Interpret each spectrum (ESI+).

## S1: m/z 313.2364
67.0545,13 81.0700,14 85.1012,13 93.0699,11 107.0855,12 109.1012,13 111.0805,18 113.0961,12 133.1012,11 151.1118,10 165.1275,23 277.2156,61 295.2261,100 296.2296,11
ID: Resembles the [M+H-H2O]+ spectrum of FA 18:2;O3 (m/z 311.2217); the precursor differs by +H2. Ion formula C18H33O4+. The link is tentative. Elutes at 5.6 min.
Peaks:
295.2261 = C18H31O3+ loss of H2O
277.2156 = C18H29O2+ loss of 2 H2O
165.1275 = C11H17O+
151.1118 = C10H15O+
133.1012 = C10H13+
113.0961 = C7H13O+
111.0805 = C7H11O+
109.1012 = C8H13+
107.0855 = C8H11+
93.0699 = C7H9+
85.1012 = C6H13+
81.0700 = C6H9+
67.0545 = C5H7+

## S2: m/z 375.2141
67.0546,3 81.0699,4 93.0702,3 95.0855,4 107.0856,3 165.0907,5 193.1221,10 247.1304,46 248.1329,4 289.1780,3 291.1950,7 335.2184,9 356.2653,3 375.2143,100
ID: Likely formula C20H32O5 ([M+Na]+, ion C20H32NaO5+). Elutes at 5.6 min.
Peaks:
375.2143 = precursor
291.1950 = C18H27O3+ loss of C2H5NaO2
289.1780 = C16H26NaO3+ loss of C4H6O2
247.1304 = C13H20NaO3+
193.1221 = C12H17O2+
165.0907 = C10H13O2+
107.0856 = C8H11+
95.0855 = C7H11+
93.0702 = C7H9+
81.0699 = C6H9+
67.0546 = C5H7+

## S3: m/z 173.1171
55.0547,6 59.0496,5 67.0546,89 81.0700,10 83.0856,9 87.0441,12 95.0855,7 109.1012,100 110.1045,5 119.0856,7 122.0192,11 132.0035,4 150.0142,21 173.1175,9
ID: Likely formula C9H16O3 ([M+H]+, ion C9H17O3+). Elutes at 5.6 min.
Candidates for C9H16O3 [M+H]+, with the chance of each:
FA 9:1+1O, O=CCCCCCCCC(=O)O 11%
not listed 89%
Peaks:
173.1175 = precursor
119.0856 = C9H11+ loss of 3 H2O
109.1012 = C8H13+ loss of CH2O2 + H2O
95.0855 = C7H11+ loss of C2H6O3
87.0441 = C4H7O2+ loss of C5H10O
83.0856 = C6H11+ loss of C3H6O3
81.0700 = C6H9+ loss of C3H8O3
67.0546 = C5H7+
59.0496 = C3H7O+
55.0547 = C4H7+

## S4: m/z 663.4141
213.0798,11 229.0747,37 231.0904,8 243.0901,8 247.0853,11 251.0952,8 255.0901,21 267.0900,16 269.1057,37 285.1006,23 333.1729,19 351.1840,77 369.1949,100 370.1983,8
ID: Not annotated. Elutes at 5.6 min.

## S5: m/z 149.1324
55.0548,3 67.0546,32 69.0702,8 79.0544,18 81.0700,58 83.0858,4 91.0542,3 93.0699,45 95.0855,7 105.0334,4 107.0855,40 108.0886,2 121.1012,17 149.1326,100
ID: Ion formula C11H17+; adduct and structure open. Elutes at 5.6 min.
Peaks:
149.1326 = precursor
121.1012 = C9H13+ loss of C2H4
107.0855 = C8H11+ loss of C3H6
95.0855 = C7H11+ loss of C4H6
93.0699 = C7H9+ loss of C4H8
91.0542 = C7H7+ loss of C4H10
83.0858 = C6H11+ loss of C5H6
81.0700 = C6H9+ loss of C5H8
79.0544 = C6H7+ loss of C5H10
69.0702 = C5H9+ loss of C6H8
67.0546 = C5H7+ loss of C6H10
55.0548 = C4H7+ loss of C7H10

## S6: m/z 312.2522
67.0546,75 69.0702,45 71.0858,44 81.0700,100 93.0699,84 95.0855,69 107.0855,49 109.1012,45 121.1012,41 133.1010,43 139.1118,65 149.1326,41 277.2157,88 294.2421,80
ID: Ion formula C18H34NO3+; adduct and structure open. Elutes at 5.6 min.
Peaks:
294.2421 = C18H32NO2+ loss of H2O
277.2157 = C18H29O2+ loss of H2O + NH3
149.1326 = C11H17+
139.1118 = C9H15O+
133.1010 = C10H13+
121.1012 = C9H13+
109.1012 = C8H13+
107.0855 = C8H11+
95.0855 = C7H11+
93.0699 = C7H9+
81.0700 = C6H9+
71.0858 = C5H11+
69.0702 = C5H9+
67.0546 = C5H7+

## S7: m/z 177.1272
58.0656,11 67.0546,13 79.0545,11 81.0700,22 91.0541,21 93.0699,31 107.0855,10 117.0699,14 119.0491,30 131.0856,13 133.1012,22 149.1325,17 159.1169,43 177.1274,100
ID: Ion formula C12H17O+; adduct and structure open. Elutes at 5.6 min.
Peaks:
177.1274 = precursor
159.1169 = C12H15+ loss of H2O
149.1325 = C11H17+ loss of CO
133.1012 = C10H13+ loss of C2H4O
131.0856 = C10H11+ loss of C2H6O
119.0491 = C8H7O+ loss of C4H10
117.0699 = C9H9+ loss of C3H8O
107.0855 = C8H11+ loss of C4H6O
93.0699 = C7H9+ loss of C5H8O
91.0541 = C7H7+ loss of C5H10O
81.0700 = C6H9+ loss of C6H8O
79.0545 = C6H7+ loss of C6H10O
67.0546 = C5H7+

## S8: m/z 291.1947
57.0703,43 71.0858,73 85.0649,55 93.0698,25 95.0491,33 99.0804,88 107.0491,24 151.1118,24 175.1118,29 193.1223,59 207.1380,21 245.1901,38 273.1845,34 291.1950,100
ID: Ion formula C18H27O3+; adduct and structure open. Elutes at 5.7 min.
Peaks:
291.1950 = precursor
273.1845 = C18H25O2+ loss of H2O
245.1901 = C17H25O+ loss of CH2O2
207.1380 = C13H19O2+ loss of C5H8O
193.1223 = C12H17O2+ loss of C6H10O
175.1118 = C12H15O+
151.1118 = C10H15O+
107.0491 = C7H7O+
99.0804 = C6H11O+
95.0491 = C6H7O+
93.0698 = C7H9+
85.0649 = C5H9O+
71.0858 = C5H11+
57.0703 = C4H9+

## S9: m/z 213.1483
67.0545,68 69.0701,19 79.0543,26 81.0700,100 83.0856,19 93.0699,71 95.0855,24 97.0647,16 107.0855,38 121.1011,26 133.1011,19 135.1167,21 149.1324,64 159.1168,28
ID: Ion formula C12H21O3+; adduct and structure open. Elutes at 5.7 min.
Peaks:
159.1168 = C12H15+ loss of 3 H2O
149.1324 = C11H17+ loss of CH2O2 + H2O
135.1167 = C10H15+ loss of C2H6O3
133.1011 = C10H13+ loss of C2H8O3
121.1011 = C9H13+ loss of C3H8O3
107.0855 = C8H11+
97.0647 = C6H9O+
95.0855 = C7H11+
93.0699 = C7H9+
83.0856 = C6H11+
81.0700 = C6H9+
79.0543 = C6H7+
69.0701 = C5H9+
67.0545 = C5H7+

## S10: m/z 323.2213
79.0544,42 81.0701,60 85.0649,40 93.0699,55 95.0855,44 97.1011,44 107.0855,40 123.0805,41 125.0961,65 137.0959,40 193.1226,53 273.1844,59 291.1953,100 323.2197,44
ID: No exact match. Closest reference: FA 18:3;O2 ([M+H-H2O]+ 293.2111), shifted by +30.0106 (+CH2O). Ion formula C19H31O4+. The link is tentative. Elutes at 5.7 min.
Peaks:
323.2197 = precursor
193.1226 = C12H17O2+
137.0959 = C9H13O+
125.0961 = C8H13O+
123.0805 = C8H11O+
107.0855 = C8H11+
97.1011 = C7H13+
95.0855 = C7H11+
93.0699 = C7H9+
85.0649 = C5H9O+
81.0701 = C6H9+
79.0544 = C6H7+

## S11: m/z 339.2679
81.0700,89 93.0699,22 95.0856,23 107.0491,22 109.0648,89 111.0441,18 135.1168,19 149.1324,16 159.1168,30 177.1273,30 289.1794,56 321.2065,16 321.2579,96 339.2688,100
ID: Ion formula probably C24H35O+. May be an in-source fragment. Elutes at 5.7 min.
Peaks:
339.2688 = precursor
321.2579 = C24H33+ loss of H2O
177.1273 = C12H17O+
159.1168 = C12H15+
149.1324 = C11H17+
135.1168 = C10H15+
109.0648 = C7H9O+
107.0491 = C7H7O+
95.0856 = C7H11+
93.0699 = C7H9+
81.0700 = C6H9+

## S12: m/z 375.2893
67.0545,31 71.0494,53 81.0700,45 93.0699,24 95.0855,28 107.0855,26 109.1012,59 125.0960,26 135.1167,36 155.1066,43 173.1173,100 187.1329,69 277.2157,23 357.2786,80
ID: Ion formula C24H39O3+; adduct and structure open. Elutes at 5.8 min.
Peaks:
357.2786 = C24H37O2+ loss of H2O
277.2157 = C18H29O2+ loss of C6H10O
187.1329 = C10H19O3+
173.1173 = C9H17O3+
155.1066 = C9H15O2+
135.1167 = C10H15+
125.0960 = C8H13O+
109.1012 = C8H13+
107.0855 = C8H11+
95.0855 = C7H11+
93.0699 = C7H9+
81.0700 = C6H9+
71.0494 = C4H7O+
67.0545 = C5H7+

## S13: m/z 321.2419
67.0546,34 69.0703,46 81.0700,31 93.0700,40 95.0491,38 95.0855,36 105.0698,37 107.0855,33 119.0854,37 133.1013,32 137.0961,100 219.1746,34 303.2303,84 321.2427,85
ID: Likely formula C20H32O3 ([M+H]+, ion C20H33O3+). Elutes at 5.8 min.
Peaks:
321.2427 = precursor
303.2303 = C20H31O2+ loss of H2O
219.1746 = C15H23O+
137.0961 = C9H13O+
133.1013 = C10H13+
119.0854 = C9H11+
107.0855 = C8H11+
105.0698 = C8H9+
95.0855 = C7H11+
95.0491 = C6H7O+
93.0700 = C7H9+
81.0700 = C6H9+
69.0703 = C5H9+
67.0546 = C5H7+

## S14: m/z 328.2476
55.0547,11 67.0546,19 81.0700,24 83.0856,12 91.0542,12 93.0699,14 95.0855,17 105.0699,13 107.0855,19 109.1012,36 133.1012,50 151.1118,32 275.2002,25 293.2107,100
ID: Likely formula C18H30O4 ([M+NH4]+, ion C18H34NO4+). Elutes at 5.9 min.
Peaks:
293.2107 = C18H29O3+ loss of H2O + NH3
275.2002 = C18H27O2+ loss of 2 H2O + NH3
151.1118 = C10H15O+
133.1012 = C10H13+
109.1012 = C8H13+
107.0855 = C8H11+
105.0699 = C8H9+
95.0855 = C7H11+
93.0699 = C7H9+
91.0542 = C7H7+
83.0856 = C6H11+
81.0700 = C6H9+
67.0546 = C5H7+
55.0547 = C4H7+

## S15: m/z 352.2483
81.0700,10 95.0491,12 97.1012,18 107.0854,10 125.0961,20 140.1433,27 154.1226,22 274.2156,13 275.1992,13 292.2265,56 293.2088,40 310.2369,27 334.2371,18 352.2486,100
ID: Ion formula C20H34NO4+; adduct and structure open. Elutes at 5.9 min.
Peaks:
352.2486 = precursor
334.2371 = C20H32NO3+ loss of H2O
310.2369 = C18H32NO3+ loss of C2H2O
292.2265 = C18H30NO2+ loss of C2H4O2
275.1992 = C18H27O2+ loss of C2H7NO2
274.2156 = C18H28NO+ loss of C2H6O3
154.1226 = C9H16NO+
140.1433 = C9H18N+
125.0961 = C8H13O+
107.0854 = C8H11+
97.1012 = C7H13+
95.0491 = C6H7O+
81.0700 = C6H9+

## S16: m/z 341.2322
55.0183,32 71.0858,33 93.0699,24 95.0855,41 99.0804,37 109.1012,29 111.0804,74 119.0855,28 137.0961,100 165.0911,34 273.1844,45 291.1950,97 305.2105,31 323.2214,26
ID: Ion formula C19H33O5+; adduct and structure open. Elutes at 6.0 min.
Peaks:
323.2214 = C19H31O4+ loss of H2O
305.2105 = C19H29O3+ loss of 2 H2O
291.1950 = C18H27O3+ loss of CH6O2
273.1844 = C18H25O2+ loss of CH8O3
165.0911 = C10H13O2+
137.0961 = C9H13O+
119.0855 = C9H11+
111.0804 = C7H11O+
109.1012 = C8H13+
99.0804 = C6H11O+
95.0855 = C7H11+
93.0699 = C7H9+
71.0858 = C5H11+
55.0183 = C3H3O+

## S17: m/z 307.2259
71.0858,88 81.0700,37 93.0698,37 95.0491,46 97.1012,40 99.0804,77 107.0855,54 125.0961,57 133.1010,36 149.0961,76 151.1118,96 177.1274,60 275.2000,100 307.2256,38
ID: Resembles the [M+H-H2O]+ spectrum of FA 18:3;O2 (m/z 293.2111); the precursor differs by +CH2. Ion formula C19H31O3+. Likely change: one more CH2 (methylated form or homolog). The scaffold is a hypothesis. Elutes at 6.0 min.
Peaks:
307.2256 = precursor
275.2000 = C18H27O2+ loss of CH4O
177.1274 = C12H17O+
151.1118 = C10H15O+
149.0961 = C10H13O+
133.1010 = C10H13+
125.0961 = C8H13O+
107.0855 = C8H11+
99.0804 = C6H11O+
97.1012 = C7H13+
95.0491 = C6H7O+
93.0698 = C7H9+
81.0700 = C6H9+
71.0858 = C5H11+

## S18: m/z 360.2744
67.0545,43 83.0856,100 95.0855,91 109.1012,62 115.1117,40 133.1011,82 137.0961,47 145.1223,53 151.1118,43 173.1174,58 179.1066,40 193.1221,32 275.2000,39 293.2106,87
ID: Likely formula C19H34O5 ([M+NH4]+, ion C19H38NO5+). Elutes at 6.0 min.
Peaks:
293.2106 = C18H29O3+ loss of CH9NO2
275.2000 = C18H27O2+ loss of CH11NO3
193.1221 = C12H17O2+
179.1066 = C11H15O2+
173.1174 = C9H17O3+
151.1118 = C10H15O+
145.1223 = C8H17O2+
137.0961 = C9H13O+
133.1011 = C10H13+
115.1117 = C7H15O+
109.1012 = C8H13+
95.0855 = C7H11+
83.0856 = C6H11+
67.0545 = C5H7+

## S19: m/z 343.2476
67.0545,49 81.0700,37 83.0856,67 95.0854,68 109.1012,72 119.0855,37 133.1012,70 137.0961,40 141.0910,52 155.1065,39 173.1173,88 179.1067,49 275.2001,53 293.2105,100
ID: Ion formula C19H35O5+; adduct and structure open. Another ion of the same compound would help confirm this. Elutes at 6.0 min.
Peaks:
293.2105 = C18H29O3+ loss of CH6O2
275.2001 = C18H27O2+ loss of CH8O3
179.1067 = C11H15O2+
173.1173 = C9H17O3+
155.1065 = C9H15O2+
141.0910 = C8H13O2+
137.0961 = C9H13O+
133.1012 = C10H13+
119.0855 = C9H11+
109.1012 = C8H13+
95.0854 = C7H11+
83.0856 = C6H11+
81.0700 = C6H9+
67.0545 = C5H7+

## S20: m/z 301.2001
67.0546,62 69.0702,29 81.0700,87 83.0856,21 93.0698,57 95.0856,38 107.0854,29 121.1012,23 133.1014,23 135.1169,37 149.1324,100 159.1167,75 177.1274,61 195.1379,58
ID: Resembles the [M+H-H2O]+ spectrum of Dodecanedioic acid (O=C(O)CCCCCCCCCCC(=O)O, m/z 213.1485); the precursor differs by +C4H8O2. That gives C16H29O5+. The formula is firmer than the structure. Elutes at 6.1 min.
Peaks:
195.1379 = C12H19O2+
159.1167 = C12H15+
149.1324 = C11H17+
135.1169 = C10H15+
133.1014 = C10H13+
121.1012 = C9H13+
107.0854 = C8H11+
95.0856 = C7H11+
93.0698 = C7H9+
83.0856 = C6H11+
81.0700 = C6H9+
69.0702 = C5H9+
67.0546 = C5H7+

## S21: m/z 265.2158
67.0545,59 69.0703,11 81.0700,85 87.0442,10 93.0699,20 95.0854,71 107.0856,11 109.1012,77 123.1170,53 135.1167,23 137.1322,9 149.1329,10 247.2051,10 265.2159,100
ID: Ion formula C17H29O2+; adduct and structure open. Likely class: Fatty Acyls. Elutes at 6.1 min.
Peaks:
265.2159 = precursor
247.2051 = C17H27O+ loss of H2O
149.1329 = C11H17+
137.1322 = C10H17+
135.1167 = C10H15+
123.1170 = C9H15+
109.1012 = C8H13+
107.0856 = C8H11+
95.0854 = C7H11+
93.0699 = C7H9+
87.0442 = C4H7O2+
81.0700 = C6H9+
69.0703 = C5H9+
67.0545 = C5H7+

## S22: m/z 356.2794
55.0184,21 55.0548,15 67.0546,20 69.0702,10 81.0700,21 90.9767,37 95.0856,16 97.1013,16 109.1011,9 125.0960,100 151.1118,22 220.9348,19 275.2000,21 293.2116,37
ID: Likely formula C20H34O4 ([M+NH4]+, ion C20H38NO4+). Elutes at 6.2 min.
Peaks:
293.2116 = C18H29O3+ loss of C2H9NO
275.2000 = C18H27O2+ loss of C2H11NO2
151.1118 = C10H15O+
125.0960 = C8H13O+
109.1011 = C8H13+
97.1013 = C7H13+
95.0856 = C7H11+
81.0700 = C6H9+
69.0702 = C5H9+
67.0546 = C5H7+
55.0548 = C4H7+
55.0184 = C3H3O+

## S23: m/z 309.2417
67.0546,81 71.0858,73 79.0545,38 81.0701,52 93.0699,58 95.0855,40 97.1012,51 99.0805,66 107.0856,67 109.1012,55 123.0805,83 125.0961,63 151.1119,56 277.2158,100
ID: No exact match. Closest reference: FA 18:1;O methyl ester ([M+H-H2O]+ 295.2632), shifted by +13.9793 (+O -H2). Ion formula C19H33O3+. Treat the relationship as a lead only. Elutes at 6.2 min.
Peaks:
277.2158 = C18H29O2+ loss of CH4O
151.1119 = C10H15O+
125.0961 = C8H13O+
123.0805 = C8H11O+
109.1012 = C8H13+
107.0856 = C8H11+
99.0805 = C6H11O+
97.1012 = C7H13+
95.0855 = C7H11+
93.0699 = C7H9+
81.0701 = C6H9+
79.0545 = C6H7+
71.0858 = C5H11+
67.0546 = C5H7+

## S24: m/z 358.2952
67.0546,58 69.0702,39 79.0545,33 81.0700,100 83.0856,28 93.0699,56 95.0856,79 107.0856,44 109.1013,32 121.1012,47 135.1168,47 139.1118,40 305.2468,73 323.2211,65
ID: Likely formula C20H36O4 ([M+NH4]+, ion C20H40NO4+). Elutes at 6.2 min.
Peaks:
305.2468 = C20H33O2+ loss of 2 H2O + NH3
139.1118 = C9H15O+
135.1168 = C10H15+
121.1012 = C9H13+
109.1013 = C8H13+
107.0856 = C8H11+
95.0856 = C7H11+
93.0699 = C7H9+
83.0856 = C6H11+
81.0700 = C6H9+
79.0545 = C6H7+
69.0702 = C5H9+
67.0546 = C5H7+

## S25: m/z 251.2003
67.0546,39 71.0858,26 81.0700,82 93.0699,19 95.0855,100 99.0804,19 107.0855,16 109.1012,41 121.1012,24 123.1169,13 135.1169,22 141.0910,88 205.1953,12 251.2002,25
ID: Ion formula C16H27O2+; adduct and structure open. Elutes at 6.3 min.
Peaks:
251.2002 = precursor
205.1953 = C15H25+ loss of CH2O2
141.0910 = C8H13O2+
135.1169 = C10H15+
123.1169 = C9H15+
121.1012 = C9H13+
109.1012 = C8H13+
107.0855 = C8H11+
99.0804 = C6H11O+
95.0855 = C7H11+
93.0699 = C7H9+
81.0700 = C6H9+
71.0858 = C5H11+
67.0546 = C5H7+

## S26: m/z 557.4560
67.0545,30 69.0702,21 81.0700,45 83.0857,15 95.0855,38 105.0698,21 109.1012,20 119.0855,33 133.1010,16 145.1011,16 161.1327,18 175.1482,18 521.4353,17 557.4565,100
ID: Ion formula C36H61O4+; adduct and structure open. Likely class: Fatty Acyls. Elutes at 6.3 min.
Peaks:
557.4565 = precursor
521.4353 = C36H57O2+ loss of 2 H2O
175.1482 = C13H19+
161.1327 = C12H17+
145.1011 = C11H13+
133.1010 = C10H13+
119.0855 = C9H11+
109.1012 = C8H13+
105.0698 = C8H9+
95.0855 = C7H11+
83.0857 = C6H11+
81.0700 = C6H9+
69.0702 = C5H9+
67.0545 = C5H7+

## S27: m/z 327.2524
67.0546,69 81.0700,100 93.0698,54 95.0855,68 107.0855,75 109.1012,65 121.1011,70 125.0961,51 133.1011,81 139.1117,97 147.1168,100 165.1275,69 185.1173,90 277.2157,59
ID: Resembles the [M+H]+ spectrum of FA 18:1;O2 (m/z 315.2530); the precursor differs by +C. So [M+H]+ of C19H34O4. Treat the relationship as a lead only. Elutes at 6.3 min.
Peaks:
165.1275 = C11H17O+
147.1168 = C11H15+
139.1117 = C9H15O+
133.1011 = C10H13+
125.0961 = C8H13O+
121.1011 = C9H13+
109.1012 = C8H13+
107.0855 = C8H11+
95.0855 = C7H11+
93.0698 = C7H9+
81.0700 = C6H9+
67.0546 = C5H7+

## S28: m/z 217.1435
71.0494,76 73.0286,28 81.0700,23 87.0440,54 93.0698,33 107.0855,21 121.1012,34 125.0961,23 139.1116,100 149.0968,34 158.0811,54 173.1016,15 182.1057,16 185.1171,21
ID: Likely formula C11H20O4 ([M+H]+, ion C11H21O4+). Elutes at 6.3 min.
Peaks:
185.1171 = C10H17O3+ loss of CH4O
149.0968 = C10H13O+ loss of CH8O3
139.1116 = C9H15O+ loss of C2H6O3
125.0961 = C8H13O+ loss of C3H8O3
121.1012 = C9H13+ loss of C2H8O4
107.0855 = C8H11+
93.0698 = C7H9+
87.0440 = C4H7O2+
81.0700 = C6H9+
73.0286 = C3H5O2+
71.0494 = C4H7O+

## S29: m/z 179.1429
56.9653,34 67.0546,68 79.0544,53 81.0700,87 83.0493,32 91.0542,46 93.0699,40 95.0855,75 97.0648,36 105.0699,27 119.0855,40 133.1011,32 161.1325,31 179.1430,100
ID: Ion formula C12H19O+; adduct and structure open. Elutes at 6.4 min.
Peaks:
179.1430 = precursor
161.1325 = C12H17+ loss of H2O
133.1011 = C10H13+ loss of C2H6O
119.0855 = C9H11+ loss of C3H8O
105.0699 = C8H9+ loss of C4H10O
97.0648 = C6H9O+ loss of C6H10
95.0855 = C7H11+ loss of C5H8O
93.0699 = C7H9+ loss of C5H10O
91.0542 = C7H7+ loss of C5H12O
83.0493 = C5H7O+ loss of C7H12
81.0700 = C6H9+ loss of C6H10O
79.0544 = C6H7+
67.0546 = C5H7+

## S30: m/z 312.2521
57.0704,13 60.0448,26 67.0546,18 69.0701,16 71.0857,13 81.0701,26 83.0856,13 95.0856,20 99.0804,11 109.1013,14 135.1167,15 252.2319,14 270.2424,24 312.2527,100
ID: Ion formula C18H34NO3+; adduct and structure open. Elutes at 6.4 min.
Peaks:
312.2527 = precursor
270.2424 = C16H32NO2+ loss of C2H2O
252.2319 = C16H30NO+ loss of C2H4O2
135.1167 = C10H15+
109.1013 = C8H13+
99.0804 = C6H11O+
95.0856 = C7H11+
83.0856 = C6H11+
81.0701 = C6H9+
71.0857 = C5H11+
69.0701 = C5H9+
67.0546 = C5H7+
60.0448 = C2H6NO+
57.0704 = C4H9+

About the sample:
Sample origin: Mus musculus
MS platform: Q Exactive
Preparation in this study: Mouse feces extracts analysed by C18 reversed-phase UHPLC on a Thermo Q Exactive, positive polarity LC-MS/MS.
Medium: high-fat diet
Material: feces
Dataset: SEED - Fpr1
